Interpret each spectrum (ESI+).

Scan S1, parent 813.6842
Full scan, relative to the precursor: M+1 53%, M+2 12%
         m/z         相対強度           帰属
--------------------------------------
     60.0816            6    C3H10N+
     86.0969           28    C5H12N+
     98.9845            4     H4O4P+
    124.9998           21   C2H6O4P+
    184.0731          100 C5H15NO4P+
Interpretation: Level 3: SM 42:2;O2 | C47H93N2O6P | [M+H]+. Elutes at 781 s. CE 40.

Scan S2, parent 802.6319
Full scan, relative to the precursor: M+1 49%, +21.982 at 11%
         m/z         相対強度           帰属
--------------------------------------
     60.0816            5    C3H10N+
     86.0969           30    C5H12N+
     98.9847            4     H4O4P+
    124.9998           21   C2H6O4P+
    184.0730          100 C5H15NO4P+
Interpretation: Fragments are those of a phosphatidylcholine. Mass fits PC 37:1, C45H88NO8P, as [M+H]+. Elutes at 781 s. CE 40.

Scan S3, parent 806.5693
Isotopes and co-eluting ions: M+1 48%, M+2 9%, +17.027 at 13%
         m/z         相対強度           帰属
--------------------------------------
     60.0816            6    C3H10N+
     86.0970           30    C5H12N+
     98.9845            4     H4O4P+
    124.9999           22   C2H6O4P+
    184.0730          100 C5H15NO4P+
Interpretation: PC 38:6, C46H80NO8P, [M+H]+; phosphatidylcholine by its class-specific fragments. Elutes at 782 s. CE 40.

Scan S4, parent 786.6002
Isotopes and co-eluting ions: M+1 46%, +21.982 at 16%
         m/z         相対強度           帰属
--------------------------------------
     60.0816            6    C3H10N+
     86.0969           29    C5H12N+
    124.9998           21   C2H6O4P+
    184.0730          100 C5H15NO4P+
    185.0769            4
Interpretation: phosphatidylcholine; PC 36:2; C44H84NO8P; [M+H]+. Only the total of carbons and double bonds is known. Elutes at 782 s. CE 40.

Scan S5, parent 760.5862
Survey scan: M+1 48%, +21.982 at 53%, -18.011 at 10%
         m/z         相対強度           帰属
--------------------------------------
     60.0816            6    C3H10N+
     86.0970           27    C5H12N+
    124.9998           21   C2H6O4P+
    184.0730          100 C5H15NO4P+
    185.0765            6
Interpretation: Lipid: PC 34:1 (C42H82NO8P, [M+H]+). Elutes at 782 s. CE 40.

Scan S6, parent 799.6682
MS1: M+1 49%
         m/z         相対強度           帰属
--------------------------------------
     60.0816            6    C3H10N+
     86.0969           29    C5H12N+
    124.9998           20   C2H6O4P+
    184.0730          100 C5H15NO4P+
Interpretation: Fragments are those of a sphingomyelin. Mass fits SM 41:2;O2, C46H91N2O6P, as [M+H]+. Elutes at 783 s. CE 40.

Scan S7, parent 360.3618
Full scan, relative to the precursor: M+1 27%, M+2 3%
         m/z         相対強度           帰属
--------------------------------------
     58.0660           26     C3H8N+
     91.0547           59      C7H7+
    117.0700            4      C9H9+
    119.0856           74     C9H11+
    240.2680            8   C16H34N+
    268.2992           13 C18H38N+ (C7H8 lost)
    360.3616          100 C25H46N+ (precursor)
Interpretation: C25H46N+; most likely C25H46N as [M]+. No structure assigned. Elutes at 784 s. CE 40.
Ranked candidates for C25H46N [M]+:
  (4-ethylphenyl)methyl-dimethyl-tetradecylazanium, CCCCCCCCCCCCCC[N+](C)(C)Cc1ccc(CC)cc1 49%
  Cetalkonium, CCCCCCCCCCCCCCCC[N+](C)(C)Cc1ccccc1 13%
  other 38%

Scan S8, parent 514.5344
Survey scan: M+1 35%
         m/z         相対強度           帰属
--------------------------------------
     58.0660           58     C3H8N+
     60.0814            4    C3H10N+
     88.1125           12    C5H14N+
     91.0546           51      C7H7+
    102.1281            8    C6H16N+
    119.0854            6     C9H11+
    146.0094            3
    198.1769            3
    226.2517            3
    240.2674           32
    321.7368            3
    422.4705           36
    514.5330          100 C36H68N+ (precursor)
Interpretation: C36H68N+; most likely C36H68N as [M]+. No structure assigned. Elutes at 786 s. CE 40.
Ranked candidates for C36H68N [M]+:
  benzyl-methyl-di(tetradecyl)azanium, CCCCCCCCCCCCCC[N+](C)(CCCCCCCCCCCCCC)Cc1ccccc1 30%
  CCCCCCCCCCCCCCCCCCCCCCCCCCC[N+](C)(C)Cc1ccccc1 (in silico) 4%
  CCCCCCCCCCCCCCC[N+](C)(CCCCCCCCCCCCC)Cc1ccccc1 (in silico) 4%
  other 62%

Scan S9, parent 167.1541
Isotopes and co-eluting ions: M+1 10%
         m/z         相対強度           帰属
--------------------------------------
     70.0657            2 C4H8N+ (C6H11N lost)
     84.9602            3
     98.0605            2
     98.0967            2 C6H12N+ (C4H7N lost)
    122.0963            1 C8H12N+ (C2H7N lost)
    123.0917            1 C7H11N2+ (C3H8 lost)
    124.1122            1 C8H14N+ (C2H5N lost)
    125.0710            6
    125.1073            4 C7H13N2+ (C3H6 lost)
    126.1278            3 C8H16N+ (C2H3N lost)
    138.1149            3
    139.1227            7 C8H15N2+ (C2H4 lost)
    149.0234            1
    167.1540          100 C10H19N2+ (precursor)
Interpretation: Ion formula C10H19N2+; adduct and structure open. Elutes at 786 s. CE 40.

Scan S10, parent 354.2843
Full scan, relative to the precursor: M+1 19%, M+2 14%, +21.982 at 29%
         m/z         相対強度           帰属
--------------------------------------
     57.0707            6      C4H9+
     59.0500           39     C3H7O+
     87.0446           10    C4H7O2+
     88.1124           11
     93.0702            5      C7H9+
    103.0757          100   C5H11O2+
    168.0798            4
    178.8972            4
    199.9602            4
Interpretation: C17H40NO6+; most likely C17H36O6 as [M+NH4]+. No structure assigned. Elutes at 787 s. CE 40.
Ranked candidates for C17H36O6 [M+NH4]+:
  CCCCOCCOCCOCOCCOCCOCCCC 24%
  other 76%

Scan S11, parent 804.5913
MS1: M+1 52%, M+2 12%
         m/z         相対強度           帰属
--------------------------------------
     67.0550           24      C5H7+
     79.0548           24      C6H7+
     81.0704           16      C6H9+
     86.0969            9    C5H12N+
     91.0546           27      C7H7+
     93.0703           17      C7H9+
     95.0859           11     C7H11+
    105.0701           12      C8H9+
    117.0699            8      C9H9+
    119.0855            8     C9H11+
    184.0730           31 C5H15NO4P+
    322.3459           10   C22H44N+
    385.2726          100
    420.3221           30 C26H44O4+•
Interpretation: Ion formula C47H83NO7P+; adduct and structure open. Class: Glycerophospholipids. Elutes at 788 s. CE 40.

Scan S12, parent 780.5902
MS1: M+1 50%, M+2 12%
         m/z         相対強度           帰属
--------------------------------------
     55.0551            9      C4H7+
     67.0549           25      C5H7+
     69.0706           10      C5H9+
     79.0548           19      C6H7+
     81.0704           24      C6H9+
     91.0547           20      C7H7+
     93.0703           16      C7H9+
     95.0859           15     C7H11+
    105.0701           10      C8H9+
    121.1010            7     C9H13+
    184.0731            7 C5H15NO4P+
    294.3144           10
    389.3038          100  C25H41O3+
    392.2913           26 C20H43NO4P+
Interpretation: Ion formula C45H83NO7P+; adduct and structure open. Elutes at 789 s. CE 40.

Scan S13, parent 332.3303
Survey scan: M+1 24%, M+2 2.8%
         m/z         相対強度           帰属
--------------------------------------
     58.0660           23     C3H8N+
     91.0546           59      C7H7+
    117.0699            4      C9H9+
    119.0856           76     C9H11+
    212.2367            7   C14H30N+
    240.2678           12 C16H34N+ (C7H8 lost)
    332.3302          100 C23H42N+ (precursor)
Interpretation: Tentative composition C23H42N+. Elutes at 790 s. CE 40.
Ranked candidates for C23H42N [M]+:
  dodecyl-[(4-ethylphenyl)methyl]-dimethylazanium, CCCCCCCCCCCC[N+](C)(C)Cc1ccc(CC)cc1 27%
  Benzyl-dimethyl-tetradecylammonium, CCCCCCCCCCCCCC[N+](C)(C)Cc1ccccc1 8%
  dodecyl-dimethyl-(1-phenylpropan-2-yl)azanium, CCCCCCCCCCCC[N+](C)(C)C(C)Cc1ccccc1 6%
  other 59%

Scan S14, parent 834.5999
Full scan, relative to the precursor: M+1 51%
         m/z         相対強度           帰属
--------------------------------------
     60.0816            6    C3H10N+
     71.0737            4
     86.0969           28    C5H12N+
    124.9998           21   C2H6O4P+
    184.0730          100 C5H15NO4P+
Interpretation: [M+H]+ of PC 40:6, C48H84NO8P (rule-based lipid annotation). Elutes at 792 s. CE 40.

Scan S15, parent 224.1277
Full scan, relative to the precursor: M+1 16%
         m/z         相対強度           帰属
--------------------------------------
     53.0393            4      C4H5+
     58.0660           15     C3H8N+
     60.0814            8    C3H10N+
     79.0548           20      C6H7+
     91.0546           15      C7H7+
     93.0703           61      C7H9+
    119.0490            7     C8H7O+
    121.0648           17     C8H9O+
    164.1065            3 C10H14NO+ (C2H4O2 lost)
    165.0545           34 C9H9O3+ (C3H9N lost)
    224.1275          100 C12H18NO3+ (precursor)
Interpretation: Ion formula C12H18NO3+; adduct and structure open. Elutes at 793 s. CE 40.
Ranked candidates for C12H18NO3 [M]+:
  tyrosine betaine, C[N+](C)(C)C(Cc1ccc(O)cc1)C(=O)O 10%
  C[N+](C)(C)CC(OC(=O)O)c1ccccc1 (in silico) 5%
  other 85%

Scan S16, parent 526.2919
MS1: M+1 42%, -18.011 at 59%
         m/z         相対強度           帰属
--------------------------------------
     60.0815           14
     67.0549           17      C5H7+
     79.0548           24      C6H7+
     81.0704           16      C6H9+
     88.1124           34    C5H14N+
     89.0602           82
     91.0546           25      C7H7+
     93.0702           15      C7H9+
    102.1278           16    C6H16N+
    105.0703            9      C8H9+
    133.0859           49
    177.1118           12
    327.2003           57  C24H25N+•
    385.2732          100
Interpretation: Level 3: LPE 22:6 | C27H44NO7P | [M+H]+. Elutes at 794 s. CE 40.

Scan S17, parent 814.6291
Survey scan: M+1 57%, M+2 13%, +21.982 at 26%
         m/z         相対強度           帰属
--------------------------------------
     60.0816            6    C3H10N+
     86.0970           29    C5H12N+
     98.9845            4     H4O4P+
    124.9998           22   C2H6O4P+
    184.0731          100 C5H15NO4P+
Interpretation: Lipid: PC 38:2 (C46H88NO8P, [M+H]+). Elutes at 794 s. CE 40.

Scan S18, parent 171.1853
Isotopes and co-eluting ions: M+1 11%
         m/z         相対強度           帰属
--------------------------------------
     55.0551            6      C4H7+
     72.0451            8
     72.0814            7 C4H10N+ (C6H13N lost)
     89.0714            7
    100.1124          100 C6H14N+ (C4H9N lost)
    128.1434            5 C8H18N+ (C2H5N lost)
Interpretation: C10H23N2+; most likely C10H22N2 as [M+H]+. No structure assigned. Elutes at 795 s. CE 40.

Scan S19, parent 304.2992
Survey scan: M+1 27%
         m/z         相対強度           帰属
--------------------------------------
     58.0660           31     C3H8N+
     91.0546           90      C7H7+
    119.0853            4     C9H11+
    212.2368           23 C14H30N+ (C7H8 lost)
    304.2989          100 C21H38N+ (precursor)
Interpretation: Benzododecinium, CCCCCCCCCCCC[N+](C)(C)Cc1ccccc1 or a close isomer (C21H38N, [M]+). Elutes at 795 s. CE 40.
Ranked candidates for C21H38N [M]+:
  Benzododecinium, CCCCCCCCCCCC[N+](C)(C)Cc1ccccc1 97%
  other 3%

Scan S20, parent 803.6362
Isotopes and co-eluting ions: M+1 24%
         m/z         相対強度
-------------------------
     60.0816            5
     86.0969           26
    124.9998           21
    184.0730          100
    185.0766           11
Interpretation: Unassigned. Elutes at 797 s. CE 40.

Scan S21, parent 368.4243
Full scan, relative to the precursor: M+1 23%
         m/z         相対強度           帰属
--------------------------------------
     57.0707            6      C4H9+
     60.0816            7    C3H10N+
     68.9197            2
     71.0862            2     C5H11+
     79.0740            1
     88.1123            1    C5H14N+
    102.1281            1    C6H16N+
    149.0941            1
    200.2365            4
    302.7568            1
    368.4242          100 C25H54N+ (precursor)
Interpretation: Ion formula C25H54N+; adduct and structure open. Class: Organonitrogen compounds. Elutes at 798 s. CE 40.

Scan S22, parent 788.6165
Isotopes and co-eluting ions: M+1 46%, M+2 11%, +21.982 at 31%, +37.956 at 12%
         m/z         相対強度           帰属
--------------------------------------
     60.0816            6    C3H10N+
     86.0969           28    C5H12N+
    124.9998           20   C2H6O4P+
    184.0730          100 C5H15NO4P+
Interpretation: phosphatidylcholine; PC 36:1; C44H86NO8P; [M+H]+. Sum composition; the individual chains are not resolved. Elutes at 799 s. CE 40.

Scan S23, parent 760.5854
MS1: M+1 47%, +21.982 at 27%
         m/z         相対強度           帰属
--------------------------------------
     60.0816            6    C3H10N+
     86.0969           27    C5H12N+
    124.9998           19   C2H6O4P+
    184.0730          100 C5H15NO4P+
    185.0763            4
    619.5646           13  C40H75O4+
Interpretation: Ion formula C42H83NO8P+; adduct and structure open. Elutes at 799 s. CE 40.

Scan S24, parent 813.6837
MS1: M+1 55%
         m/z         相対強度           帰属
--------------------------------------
     60.0816            5    C3H10N+
     86.0969           27    C5H12N+
    124.9998           20   C2H6O4P+
    184.0730          100 C5H15NO4P+
Interpretation: sphingomyelin; SM 42:2;O2; C47H93N2O6P; [M+H]+. Elutes at 799 s. CE 40.

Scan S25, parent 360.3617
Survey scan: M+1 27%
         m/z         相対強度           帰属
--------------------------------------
     58.0660           27     C3H8N+
     91.0547           59      C7H7+
    117.0700            5      C9H9+
    119.0856           75     C9H11+
    240.2682            6   C16H34N+
    268.2992           13 C18H38N+ (C7H8 lost)
    360.3616          100 C25H46N+ (precursor)
Interpretation: Ion formula C25H46N+; adduct and structure open. Elutes at 800 s. CE 40.

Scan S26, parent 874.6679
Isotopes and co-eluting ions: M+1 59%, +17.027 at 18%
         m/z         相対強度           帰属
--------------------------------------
     86.0970           29    C5H12N+
     98.9844            4     H4O4P+
    124.9998           23   C2H6O4P+
    184.0730          100 C5H15NO4P+
Interpretation: [M+H]+ of PC O-44:7, C52H92NO7P (rule-based lipid annotation). Elutes at 801 s. CE 40.

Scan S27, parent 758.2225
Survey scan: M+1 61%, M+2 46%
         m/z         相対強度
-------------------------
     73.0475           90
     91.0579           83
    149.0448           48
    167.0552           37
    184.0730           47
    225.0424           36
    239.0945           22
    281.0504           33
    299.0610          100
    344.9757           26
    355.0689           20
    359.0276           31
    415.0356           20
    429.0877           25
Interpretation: Unassigned. Elutes at 802 s. CE 40.

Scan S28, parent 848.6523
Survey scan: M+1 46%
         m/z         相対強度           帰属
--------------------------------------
     60.0816            6    C3H10N+
     86.0970           28    C5H12N+
    124.9999           19   C2H6O4P+
    184.0731          100 C5H15NO4P+
Interpretation: [M+H]+ of PC O-42:6, C50H90NO7P (rule-based lipid annotation). Elutes at 803 s. CE 40.

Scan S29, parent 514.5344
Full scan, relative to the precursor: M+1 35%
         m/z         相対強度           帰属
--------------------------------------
     57.0707            3      C4H9+
     58.0660           44     C3H8N+
     60.0818            2    C3H10N+
     88.1125           10    C5H14N+
     91.0547           44      C7H7+
    102.1281            4    C6H16N+
    119.0856            7     C9H11+
    226.2522            2   C15H32N+
    240.2682           30   C16H34N+
    422.4701           32
    514.5330          100 C36H68N+ (precursor)
Interpretation: C36H68N+; most likely C36H68N as [M]+. No structure assigned. Class: Benzene and substituted derivatives. Elutes at 803 s. CE 40.
Ranked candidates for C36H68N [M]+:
  benzyl-methyl-di(tetradecyl)azanium, CCCCCCCCCCCCCC[N+](C)(CCCCCCCCCCCCCC)Cc1ccccc1 30%
  CCCCCCCCCCCCCCCCCCCCCCCCCCC[N+](C)(C)Cc1ccccc1 (in silico) 4%
  CCCCCCCCCCCCCCC[N+](C)(CCCCCCCCCCCCC)Cc1ccccc1 (in silico) 4%
  other 62%

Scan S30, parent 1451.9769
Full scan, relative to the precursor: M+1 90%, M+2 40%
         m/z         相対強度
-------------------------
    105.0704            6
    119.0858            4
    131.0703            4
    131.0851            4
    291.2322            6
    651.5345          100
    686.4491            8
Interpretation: No annotation. Elutes at 803 s. CE 40.

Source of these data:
Species: Mus musculus
Mass spectrometer: Thermo Q Exactive Plus Orbitrap
Method: positive ion mode, reversed phase C18
Material: heart
Genotype: Fgf21 floxed control (wild type)
Time: 3 days post-surgery
Treatment: sham surgery (control)
This injection: surgery: Sham
Dataset: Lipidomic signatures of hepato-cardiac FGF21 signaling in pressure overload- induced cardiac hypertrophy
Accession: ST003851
